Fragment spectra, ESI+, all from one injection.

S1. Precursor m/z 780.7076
88.113,"274"
495.438,"25"
507.405,"40"
521.458,"120" C33H61O4+
523.476,"74" C33H63O4+
549.488,"499" C35H65O4+
551.508,"20"
577.519,"1000" C37H69O4+
763.645,"49"
ID: Ion C48H94NO6+, likely [M+NH4]+ of C48H90O6; structure open. Likely class: Glycerolipids. Confidence 0.97. RT = 9.1 min

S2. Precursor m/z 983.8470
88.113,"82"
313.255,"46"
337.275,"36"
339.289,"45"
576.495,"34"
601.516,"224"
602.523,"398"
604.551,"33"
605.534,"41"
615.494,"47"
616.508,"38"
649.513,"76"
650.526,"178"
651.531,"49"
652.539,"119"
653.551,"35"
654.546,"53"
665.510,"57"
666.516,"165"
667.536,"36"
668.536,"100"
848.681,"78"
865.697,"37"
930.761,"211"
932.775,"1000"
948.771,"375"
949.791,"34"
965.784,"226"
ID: No confident match or formula. RT = 9.1 min

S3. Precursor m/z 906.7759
259.207,"36"
261.222,"73" C18H29O+
277.217,"147" C18H29O2+
313.275,"52" C19H37O3+
333.243,"33"
339.291,"44" C21H39O3+
467.374,"36"
493.390,"42" C30H53O5+
505.389,"34"
531.406,"42"
571.474,"40"
573.489,"181" C37H65O4+
575.504,"43" C37H67O4+
577.519,"1000" C37H69O4+
589.483,"599" C37H65O5+
597.488,"42"
599.505,"267"
615.499,"869"
731.619,"47" C46H83O6+
747.614,"36"
771.651,"64"
788.678,"33"
837.734,"93"
853.729,"232" C55H97O6+
855.744,"539"
871.738,"451" C55H99O7+
888.766,"207" C55H102NO7+
906.773,"524" C55H104NO8+ precursor
ID: Ion formula C55H104NO8+; adduct and structure open. Likely class: Glycerolipids. Confidence 1.00. RT = 9.1 min

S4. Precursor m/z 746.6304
161.132,"54" C12H17+
473.362,"269" C30H49O4+
501.391,"166" C32H53O4+
518.489,"24"
523.471,"852" C33H63O4+
746.630,"1000" C46H84NO6+ precursor
ID: Ion C46H84NO6+, likely [M+NH4]+ of C46H80O6; structure open. Likely class: Glycerolipids. Confidence 0.94. RT = 9.2 min.
Ranked candidates for C46H80O6 [M+NH4]+: CCCCCCCCCCCCCCCC(=O)OCC(COC(=O)CCCCCCCCCCCCC)OC(=O)C(C)c1ccc(CC(C)C)cc1 (in silico) 15%; CCCCCCCCCCCCCCCC(=O)OCC(COC(=O)C(C)c1ccc(CC(C)C)cc1)OC(=O)CCCCCCCCCCCCC (in silico) 4%; other 81%

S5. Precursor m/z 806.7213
88.113,"215"
495.440,"187" C31H59O4+
521.455,"80" C33H61O4+
533.420,"43"
547.471,"57" C35H63O4+
549.487,"170" C35H65O4+
575.503,"1000" C37H67O4+
577.518,"297" C37H69O4+
603.534,"191" C39H71O4+
789.660,"83"
ID: Ion formula C50H96NO6+; adduct and structure open. Likely class: Glycerolipids. Confidence 0.98. RT = 9.2 min

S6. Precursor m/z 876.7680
277.219,"11"
549.483,"13"
561.488,"36" C36H65O4+
563.501,"124" C36H67O4+
565.517,"32" C36H69O4+
575.462,"12"
575.502,"59" C37H67O4+
576.508,"34"
577.482,"473" C36H65O5+
578.519,"17"
579.496,"58" C36H67O5+
589.485,"69" C37H65O5+
589.512,"46"
591.494,"88" C37H67O5+
599.503,"13"
601.508,"10"
602.512,"27"
603.508,"377"
604.541,"15"
605.521,"25"
617.513,"127" C39H69O5+
619.528,"14"
858.762,"21"
859.728,"282"
876.763,"1000" C54H102NO7+ precursor
ID: Ion formula C54H102NO7+; adduct and structure open. Likely class: Glycerolipids. Confidence 0.95. RT = 9.4 min

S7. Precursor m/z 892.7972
263.236,"30" C18H31O+
313.274,"28"
339.289,"31" C21H39O3+
573.487,"59"
575.503,"708" C37H67O4+
576.507,"79"
577.517,"781" C37H69O4+
578.523,"45"
579.526,"57"
591.499,"59" C37H67O5+
592.500,"121"
593.508,"171"
594.516,"40"
595.519,"42"
601.518,"1000"
603.533,"481"
604.538,"28"
605.544,"54"
617.513,"40"
618.516,"123"
619.522,"217"
620.534,"26"
621.534,"41"
839.747,"104" C55H99O5+
857.757,"998" C55H101O6+
874.782,"34" C55H104NO6+
875.765,"187" C55H103O7+
892.788,"613" C55H106NO7+ precursor
ID: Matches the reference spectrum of TG 52:2;O: C55H102O7, ion [M+NH4]+. Class: triacylglycerol. RT = 9.4 min

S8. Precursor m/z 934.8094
259.205,"30" C18H27O+
261.221,"67" C18H29O+
277.216,"122" C18H29O2+
339.290,"34" C21H39O3+
341.305,"31" C21H41O3+
533.418,"34" C33H57O5+
535.437,"34" C33H59O5+
573.486,"28"
577.518,"38" C37H69O4+
589.483,"77" C37H65O5+
597.485,"24"
599.503,"216"
601.518,"223" C39H69O4+
603.534,"149" C39H71O4+
605.549,"714" C39H73O4+
615.498,"555"
617.513,"501" C39H69O5+
627.532,"41"
643.527,"116"
759.648,"21"
799.681,"87"
816.704,"41" C51H94NO6+
865.766,"55"
881.759,"197" C57H101O6+
883.774,"518"
899.770,"498" C57H103O7+
916.794,"184" C57H106NO7+
934.805,"1000" C57H108NO8+ precursor
ID: Ion formula C57H108NO8+; adduct and structure open. Likely class: Glycerolipids. Confidence 0.95. RT = 9.4 min

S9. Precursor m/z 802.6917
161.132,"17" C12H17+
502.397,"47"
503.405,"110"
505.425,"190" C32H57O4+
507.439,"103" C32H59O4+
517.424,"52" C33H57O4+
519.441,"29" C33H59O4+
520.509,"28" C34H66NO2+
522.523,"128" C34H68NO2+
527.412,"22"
528.413,"78"
529.417,"90" C33H55NO4+•
531.440,"31" C34H59O4+
540.533,"44" C34H70NO3+
543.439,"35" C35H59O4+
545.457,"30" C35H61O4+
559.470,"44" C36H63O4+
573.488,"29" C37H65O4+
577.517,"47" C37H69O4+
578.522,"173"
579.525,"251"
585.486,"52" C38H65O4+
587.501,"47" C38H67O4+
599.504,"73" C39H67O4+
601.517,"114" C39H69O4+
784.752,"96"
785.664,"102" C50H89O6+
802.689,"1000" C50H92NO6+ precursor
ID: Ion formula C50H92NO6+; adduct and structure open. Likely class: Glycerolipids. Confidence 0.96. RT = 9.5 min

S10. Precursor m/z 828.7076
507.444,"35"
519.439,"17" C33H59O4+
527.405,"15"
528.413,"35"
529.419,"50"
531.439,"110" C34H59O4+
533.454,"98" C34H61O4+
535.472,"23" C34H63O4+
543.446,"20"
545.454,"22" C35H61O4+
546.520,"16" C40H66+•
547.472,"18" C35H63O4+
548.534,"15" C40H68+•
557.459,"27" C36H61O4+
569.459,"27" C37H61O4+
571.474,"29" C37H63O4+
573.484,"31" C37H65O4+
585.485,"23" C38H65O4+
597.488,"40" C39H65O4+
599.505,"64" C39H67O4+
601.516,"23" C39H69O4+
604.535,"70"
605.540,"113" C38H71NO4+•
611.503,"15" C40H67O4+
793.664,"16"
810.770,"64"
811.679,"116" C52H91O6+
828.705,"1000" C52H94NO6+ precursor
ID: Ion formula C52H94NO6+; adduct and structure open. Likely class: Glycerolipids. Confidence 0.99. RT = 9.6 min

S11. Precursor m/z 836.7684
88.113,"251"
523.471,"44" C33H63O4+
537.455,"9"
549.489,"43" C35H65O4+
551.501,"37" C35H67O4+
563.474,"8"
577.519,"279" C37H69O4+
605.547,"49" C39H73O4+
819.701,"22"
819.746,"9"
836.766,"1000" C52H102NO6+ precursor
ID: Ion formula C52H102NO6+; adduct and structure open. Likely class: Glycerolipids. Confidence 0.99. RT = 9.7 min

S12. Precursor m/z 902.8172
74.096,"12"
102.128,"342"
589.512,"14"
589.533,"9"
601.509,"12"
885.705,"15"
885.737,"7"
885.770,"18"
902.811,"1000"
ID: Ion formula C57H108NO6+; adduct and structure open. Likely class: Glycerolipids. Confidence 0.94. RT = 9.8 min

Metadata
Source: Homo sapiens
Sample metadata: method: positive ion mode; treatment: vehicle control (untreated); material: white adipose tissue
Data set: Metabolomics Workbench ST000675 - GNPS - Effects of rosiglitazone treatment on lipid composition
